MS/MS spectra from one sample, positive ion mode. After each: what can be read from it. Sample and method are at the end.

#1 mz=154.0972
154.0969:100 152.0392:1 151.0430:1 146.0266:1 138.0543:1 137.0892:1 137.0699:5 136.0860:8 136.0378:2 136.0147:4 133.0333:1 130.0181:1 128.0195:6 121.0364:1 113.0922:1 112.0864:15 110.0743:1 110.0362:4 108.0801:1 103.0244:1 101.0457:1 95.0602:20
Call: C7H12N3O+; most likely C7H11N3O as [M+H]+. No structure assigned. Eluted at 0.3 min.
Annotated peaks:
95.0602 = C5H7N2+
112.0864 = C5H10N3+
136.0860 = C7H10N3+
137.0699 = C7H9N2O+
154.0969 = C7H12N3O+ precursor
Structure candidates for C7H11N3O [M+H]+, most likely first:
N-Acetylhistamine, CC(=O)NCCc1c[nH]cn1 (35%)
other (65%)

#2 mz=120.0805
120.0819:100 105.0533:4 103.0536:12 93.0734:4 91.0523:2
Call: The ion is C8H10N+. Eluted at 1.2 min.
Annotated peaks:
103.0536 = C8H7+
120.0819 = C8H10N+ precursor

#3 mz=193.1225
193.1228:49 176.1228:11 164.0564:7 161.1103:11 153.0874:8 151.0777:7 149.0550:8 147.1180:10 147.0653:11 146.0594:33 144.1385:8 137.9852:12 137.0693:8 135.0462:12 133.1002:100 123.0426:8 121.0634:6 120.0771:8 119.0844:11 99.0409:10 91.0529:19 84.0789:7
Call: The ion is C12H17O2+. Eluted at 2.3 min.
Annotated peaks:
119.0844 = C9H11+
133.1002 = C10H13+
193.1228 = C12H17O2+ precursor

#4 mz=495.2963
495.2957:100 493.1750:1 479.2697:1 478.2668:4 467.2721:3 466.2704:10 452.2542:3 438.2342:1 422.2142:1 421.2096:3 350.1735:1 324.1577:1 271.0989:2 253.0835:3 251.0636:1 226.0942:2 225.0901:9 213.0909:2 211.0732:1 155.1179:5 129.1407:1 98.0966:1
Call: C28H39N4O4+; most likely C28H38N4O4 as [M+H]+. No structure assigned. Eluted at 2.3 min.
Annotated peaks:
98.0966 = C6H12N+
155.1179 = C8H15N2O+
213.0909 = C14H13O2+
225.0901 = C15H13O2+
253.0835 = C14H11N3O2+•
324.1577 = C20H22NO3+
350.1735 = C22H24NO3+
421.2096 = C25H29N2O4+
452.2542 = C26H34N3O4+
466.2704 = C27H36N3O4+
478.2668 = C28H36N3O4+
495.2957 = C28H39N4O4+ precursor
Structure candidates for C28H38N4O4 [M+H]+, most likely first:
O=C1CC2NCCCNCCCCN(CCCN1)C(=O)CCc1ccc(O)c(c1)Oc1ccc2cc1 (in silico) (8%)
O=C1CC2NCCCNCCCCN(CCCN1)C(=O)C(Cc1ccc(O)cc1)c1cc2ccc1O (in silico) (3%)
other (89%)

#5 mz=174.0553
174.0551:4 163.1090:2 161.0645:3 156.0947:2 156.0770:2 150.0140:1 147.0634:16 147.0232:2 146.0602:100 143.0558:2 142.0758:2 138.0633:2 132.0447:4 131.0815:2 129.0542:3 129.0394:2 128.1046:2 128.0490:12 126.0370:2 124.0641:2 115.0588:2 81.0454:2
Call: The ion is C10H8NO2+. Eluted at 2.4 min.
Annotated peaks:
128.0490 = C9H6N+
146.0602 = C9H8NO+
174.0551 = C10H8NO2+ precursor
Structure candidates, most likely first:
N-Phenylmaleimide, O=C1C=CC(=O)N1c1ccccc1 as [M+H]+ (9%)
(2-oxo-2,3-dihydro-1H-indol-3-yl)acetic acid, O=C(O)CC1C(O)=Nc2ccccc21 as [M+H-H2O]+ (6%)
other (85%)

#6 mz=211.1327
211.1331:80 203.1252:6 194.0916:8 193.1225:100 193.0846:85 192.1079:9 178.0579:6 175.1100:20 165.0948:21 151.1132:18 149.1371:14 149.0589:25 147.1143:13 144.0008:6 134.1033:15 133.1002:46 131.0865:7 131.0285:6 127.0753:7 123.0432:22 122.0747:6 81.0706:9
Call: The ion is C12H19O3+. Eluted at 2.6 min.
Annotated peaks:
81.0706 = C6H9+
123.0432 = C7H7O2+
127.0753 = C7H11O2+
133.1002 = C10H13+
149.0589 = C9H9O2+
193.1225 = C12H17O2+
211.1331 = C12H19O3+ precursor
Structure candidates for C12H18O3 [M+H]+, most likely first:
Jasmonic acid, CCC=CCC1C(=O)CCC1CC(=O)O (7%)
Botryosphaerinone, CCC=CCC1CC(=O)CC1CC(=O)O (4%)
other (89%)

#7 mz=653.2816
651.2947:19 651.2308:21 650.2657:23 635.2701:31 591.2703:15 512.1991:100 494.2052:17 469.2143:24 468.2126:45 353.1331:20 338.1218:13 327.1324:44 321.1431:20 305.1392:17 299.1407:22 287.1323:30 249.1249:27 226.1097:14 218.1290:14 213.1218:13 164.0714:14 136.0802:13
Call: Level 4: C36H39F3N2O6 | [M+H]+. Eluted at 2.7 min.
Annotated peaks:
164.0714 = C6H11FNO3+
218.1290 = C14H18O2+•
249.1249 = C10H18FN2O4+
635.2701 = C36H38F3N2O5+

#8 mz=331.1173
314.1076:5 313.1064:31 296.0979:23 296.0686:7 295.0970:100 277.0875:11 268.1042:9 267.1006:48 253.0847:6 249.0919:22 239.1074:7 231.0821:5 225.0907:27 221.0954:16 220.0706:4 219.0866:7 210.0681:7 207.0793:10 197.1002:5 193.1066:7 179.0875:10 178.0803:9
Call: The ion is C18H19O6+. Eluted at 3.4 min.
Annotated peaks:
207.0793 = C15H11O+
221.0954 = C16H13O+
225.0907 = C15H13O2+
239.1074 = C16H15O2+
249.0919 = C17H13O2+
253.0847 = C16H13O3+
267.1006 = C17H15O3+
295.0970 = C18H15O4+
313.1064 = C18H17O5+

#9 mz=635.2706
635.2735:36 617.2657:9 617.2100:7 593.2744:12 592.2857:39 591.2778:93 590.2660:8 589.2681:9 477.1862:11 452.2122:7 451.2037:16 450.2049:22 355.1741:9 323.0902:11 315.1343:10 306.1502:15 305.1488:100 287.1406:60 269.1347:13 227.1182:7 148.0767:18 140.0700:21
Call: C33H39N4O9+; most likely C33H38N4O9 as [M+H]+. No structure assigned. Likely class: Tetrapyrroles and derivatives. Eluted at 3.4 min.
Annotated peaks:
140.0700 = C7H10NO2+
227.1182 = C14H15N2O+
269.1347 = C9H21N2O7+
287.1406 = C19H17N3+•
305.1488 = C16H21N2O4+
315.1343 = C17H19N2O4+
450.2049 = C30H28NO3+
451.2037 = C32H25N3+•
452.2122 = C32H26N3+
477.1862 = C23H29N2O9+
589.2681 = C32H37N4O7+
591.2778 = C32H39N4O7+
593.2744 = C32H39N3O8+•
635.2735 = C33H39N4O9+ precursor
Structure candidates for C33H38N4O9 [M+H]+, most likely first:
CCC1=C(C(=O)O)C(=CC2=NC(=Cc3[nH]c(CC4NC(=O)C(C)=C4C(C)O)c(C)c3CCC(=O)O)C(CCC(=O)O)=C2C)NC1=O (in silico) (13%)
other (87%)

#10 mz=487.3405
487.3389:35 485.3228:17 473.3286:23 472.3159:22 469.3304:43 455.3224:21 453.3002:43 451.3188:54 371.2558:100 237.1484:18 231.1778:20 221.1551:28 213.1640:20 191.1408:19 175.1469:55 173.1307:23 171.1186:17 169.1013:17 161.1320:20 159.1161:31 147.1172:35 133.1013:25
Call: Best ion formula, uncertain: C30H47O5+. Eluted at 4.6 min.
Annotated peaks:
133.1013 = C10H13+
147.1172 = C11H15+
159.1161 = C12H15+
161.1320 = C12H17+
169.1013 = C13H13+
175.1469 = C13H19+
213.1640 = C16H21+
237.1484 = C14H21O3+
371.2558 = C24H35O3+
451.3188 = C30H43O3+
453.3002 = C29H41O4+
469.3304 = C30H45O4+
472.3159 = C29H44O5+•
487.3389 = C30H47O5+ precursor

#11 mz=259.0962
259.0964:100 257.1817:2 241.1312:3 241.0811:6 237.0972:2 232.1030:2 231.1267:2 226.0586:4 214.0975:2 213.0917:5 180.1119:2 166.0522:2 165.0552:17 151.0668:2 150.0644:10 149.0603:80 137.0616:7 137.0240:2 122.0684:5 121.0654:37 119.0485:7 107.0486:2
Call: C15H14O4, seen as [M+H]+; assigned to O-Desmethylangolensin, CC(C(=O)c1ccc(O)cc1O)c1ccc(O)cc1. Likely class: Stilbenes. Eluted at 4.7 min.
Annotated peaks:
119.0485 = C8H7O+
121.0654 = C8H9O+ (piece *C(C)c1ccc(O)cc1)
149.0603 = C9H9O2+ (piece *C(=O)C(C)c1ccc(O)cc1)
165.0552 = C9H9O3+ (piece *C(C)C(=O)c1ccc(O)cc1O)
213.0917 = C14H13O2+
259.0964 = C15H15O4+ precursor
Structure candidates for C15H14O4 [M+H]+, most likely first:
O-Desmethylangolensin, CC(C(=O)c1ccc(O)cc1O)c1ccc(O)cc1 (95%)
other (5%)

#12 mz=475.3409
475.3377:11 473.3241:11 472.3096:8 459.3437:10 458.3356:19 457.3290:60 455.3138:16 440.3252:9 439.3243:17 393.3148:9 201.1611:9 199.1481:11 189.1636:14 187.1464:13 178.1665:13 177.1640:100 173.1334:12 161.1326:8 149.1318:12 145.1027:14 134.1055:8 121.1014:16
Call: C29H47O5+; most likely C29H46O5 as [M+H]+. No structure assigned. Eluted at 5.2 min.
Annotated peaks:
121.1014 = C9H13+
149.1318 = C11H17+
161.1326 = C12H17+
177.1640 = C13H21+
189.1636 = C14H21+
199.1481 = C15H19+
393.3148 = C28H41O+
457.3290 = C29H45O4+
458.3356 = C29H46O4+•
475.3377 = C29H47O5+ precursor

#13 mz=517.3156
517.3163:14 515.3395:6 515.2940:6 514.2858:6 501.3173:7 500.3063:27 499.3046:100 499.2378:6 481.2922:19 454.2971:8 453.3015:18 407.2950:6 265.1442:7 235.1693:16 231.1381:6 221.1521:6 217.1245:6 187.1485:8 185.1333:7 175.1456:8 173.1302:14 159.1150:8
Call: C30H45O7+; most likely C30H44O7 as [M+H]+. No structure assigned. Eluted at 5.3 min.
Annotated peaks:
185.1333 = C14H17+
187.1485 = C14H19+
221.1521 = C14H21O2+
231.1381 = C15H19O2+
235.1693 = C15H23O2+
265.1442 = C15H21O4+
407.2950 = C28H39O2+
453.3015 = C29H41O4+
481.2922 = C30H41O5+
499.3046 = C30H43O6+
517.3163 = C30H45O7+ precursor

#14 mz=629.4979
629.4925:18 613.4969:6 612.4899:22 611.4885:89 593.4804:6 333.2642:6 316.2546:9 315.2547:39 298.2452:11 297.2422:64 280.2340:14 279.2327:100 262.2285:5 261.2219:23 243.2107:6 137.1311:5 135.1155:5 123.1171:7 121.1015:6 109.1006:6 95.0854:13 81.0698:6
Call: The ion is C36H69O8+. Eluted at 6.1 min.
Annotated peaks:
81.0698 = C6H9+
95.0854 = C7H11+
109.1006 = C8H13+
121.1015 = C9H13+
123.1171 = C9H15+
243.2107 = C18H27+
261.2219 = C18H29O+
279.2327 = C18H31O2+
297.2422 = C18H33O3+
333.2642 = C18H37O5+
611.4885 = C36H67O7+
629.4925 = C36H69O8+ precursor

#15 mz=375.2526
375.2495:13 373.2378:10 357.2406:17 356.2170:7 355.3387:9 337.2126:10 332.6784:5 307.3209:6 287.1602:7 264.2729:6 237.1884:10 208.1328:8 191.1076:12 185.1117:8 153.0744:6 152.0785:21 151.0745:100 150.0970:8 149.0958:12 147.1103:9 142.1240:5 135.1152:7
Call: The ion is C23H35O4+. Eluted at 7.8 min.
Annotated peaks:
149.0958 = C10H13O+
151.0745 = C9H11O2+
357.2406 = C23H33O3+
375.2495 = C23H35O4+ precursor

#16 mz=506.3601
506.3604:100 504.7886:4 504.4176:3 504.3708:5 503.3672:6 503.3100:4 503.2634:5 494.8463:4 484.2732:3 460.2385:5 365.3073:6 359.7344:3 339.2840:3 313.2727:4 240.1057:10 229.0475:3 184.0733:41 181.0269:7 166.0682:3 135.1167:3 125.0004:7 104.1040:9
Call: The ion is C26H53NO6P+. Likely class: Glycerophospholipids. Eluted at 8.0 min.
Annotated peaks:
125.0004 = C2H6O4P+
135.1167 = C10H15+
184.0733 = C5H15NO4P+
313.2727 = C19H37O3+
506.3604 = C26H53NO6P+ precursor

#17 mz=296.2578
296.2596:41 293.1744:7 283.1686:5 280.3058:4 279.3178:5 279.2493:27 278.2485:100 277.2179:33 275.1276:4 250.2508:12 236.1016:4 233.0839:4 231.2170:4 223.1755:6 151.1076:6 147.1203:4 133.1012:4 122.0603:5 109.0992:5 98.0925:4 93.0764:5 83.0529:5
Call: The ion is C18H34NO2+. Eluted at 8.1 min.
Annotated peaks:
122.0603 = C7H8NO+
133.1012 = C10H13+
278.2485 = C18H32NO+
296.2596 = C18H34NO2+ precursor

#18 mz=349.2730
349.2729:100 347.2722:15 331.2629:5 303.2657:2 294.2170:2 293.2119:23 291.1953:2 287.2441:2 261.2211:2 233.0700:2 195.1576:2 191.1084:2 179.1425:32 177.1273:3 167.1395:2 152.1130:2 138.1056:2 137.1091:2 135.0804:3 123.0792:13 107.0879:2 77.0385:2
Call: The ion is C22H37O3+. Eluted at 8.5 min.
Annotated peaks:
77.0385 = C6H5+
123.0792 = C8H11O+
135.0804 = C9H11O+
177.1273 = C12H17O+
179.1425 = C12H19O+
261.2211 = C18H29O+
291.1953 = C18H27O3+
293.2119 = C18H29O3+
331.2629 = C22H35O2+
349.2729 = C22H37O3+ precursor
Structure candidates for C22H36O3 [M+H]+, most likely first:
12,15-Epoxy-13,14-dimethyleicosa-10,12,14-trienoic acid, CCCCCc1oc(C=CCCCCCCCCC(=O)O)c(C)c1C (18%)
CCCC=Cc1oc(CCCCCCCCCCC(=O)O)c(C)c1C (12%)
other (70%)

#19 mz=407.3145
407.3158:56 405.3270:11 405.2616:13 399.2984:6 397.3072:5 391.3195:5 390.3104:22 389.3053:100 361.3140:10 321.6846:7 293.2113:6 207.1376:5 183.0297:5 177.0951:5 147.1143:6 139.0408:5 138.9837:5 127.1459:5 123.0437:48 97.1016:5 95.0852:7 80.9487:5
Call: The ion is C25H43O4+. Eluted at 9.3 min.
Annotated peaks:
95.0852 = C7H11+
97.1016 = C7H13+
123.0437 = C7H7O2+
207.1376 = C13H19O2+
293.2113 = C18H29O3+
389.3053 = C25H41O3+
407.3158 = C25H43O4+ precursor

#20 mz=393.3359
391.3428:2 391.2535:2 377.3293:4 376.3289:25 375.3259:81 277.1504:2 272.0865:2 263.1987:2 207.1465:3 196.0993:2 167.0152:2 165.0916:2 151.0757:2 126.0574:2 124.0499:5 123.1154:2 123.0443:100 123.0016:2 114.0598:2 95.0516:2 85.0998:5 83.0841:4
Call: C25H45O3+; most likely C25H44O3 as [M+H]+. No structure assigned. Eluted at 9.6 min.
Annotated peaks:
123.0443 = C7H7O2+
375.3259 = C25H43O2+

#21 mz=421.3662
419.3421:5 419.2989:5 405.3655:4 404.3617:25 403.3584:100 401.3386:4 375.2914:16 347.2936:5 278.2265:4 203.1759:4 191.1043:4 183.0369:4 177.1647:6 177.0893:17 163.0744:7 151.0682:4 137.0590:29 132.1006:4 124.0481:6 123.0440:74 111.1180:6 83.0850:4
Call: C27H49O3+; most likely C27H48O3 as [M+H]+. No structure assigned. Likely class: Fatty Acyls. Eluted at 10.5 min.
Annotated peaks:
123.0440 = C7H7O2+
137.0590 = C8H9O2+
163.0744 = C10H11O2+
347.2936 = C23H39O2+
403.3584 = C27H47O2+

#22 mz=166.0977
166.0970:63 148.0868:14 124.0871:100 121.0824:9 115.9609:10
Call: C8H12N3O+; most likely C8H11N3O as [M+H]+. No structure assigned. Eluted at 12.8 min.
Annotated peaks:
124.0871 = C6H10N3+
148.0868 = C8H10N3+
166.0970 = C8H12N3O+ precursor
Structure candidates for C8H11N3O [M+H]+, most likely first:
CC(=O)Nc1cc(C)cc(N)n1 (in silico) (10%)
CC(=O)Nc1ccc(C)c(N)n1 (in silico) (5%)
CC(=O)Nc1nc(N)ccc1C (in silico) (4%)
other (81%)

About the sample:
Organism or sample type: Mus musculus
Acquired on: maXis
Preparation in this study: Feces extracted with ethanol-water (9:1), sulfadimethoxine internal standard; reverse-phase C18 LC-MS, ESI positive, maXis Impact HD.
Strain: FVB
Antibiotics: none
Health: no IgA
Extract: ethanol-water (9:1)
Material: feces
Method: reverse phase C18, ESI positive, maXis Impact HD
Treatment: normal chow diet
Time: 4 months
Study: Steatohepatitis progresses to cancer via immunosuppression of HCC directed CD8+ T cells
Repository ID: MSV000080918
